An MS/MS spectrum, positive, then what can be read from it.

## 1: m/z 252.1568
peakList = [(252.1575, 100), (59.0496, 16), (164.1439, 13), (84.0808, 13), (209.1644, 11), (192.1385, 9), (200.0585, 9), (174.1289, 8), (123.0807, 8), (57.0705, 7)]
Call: Ion C12H23NNaO3+, likely [M+Na]+ of C12H23NO3; structure open. Class: Fatty Acyls. Another ion of the same compound would help confirm this. tR 4.0 min.
Fragment ions: 252.1575 = C12H23NNaO3+ precursor; 192.1385 = C12H18NO+ loss of H5NaO2; 164.1439 = C11H18N+ loss of CH5NaO3; 123.0807 = C8H11O+ loss of C4H12NNaO2; 84.0808 = C5H10N+ loss of C7H13NaO3; 59.0496 = C3H7O+ loss of C9H16NNaO2; 57.0705 = C4H9+ loss of C8H14NNaO3

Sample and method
Species: Homo sapiens
MS platform: Q Exactive
Material: stool
Treatment: stored in buffer
Method: C18 RP UHPLC positive, Q Exactive
Title: Neurogerm Core buffer-stored samples.
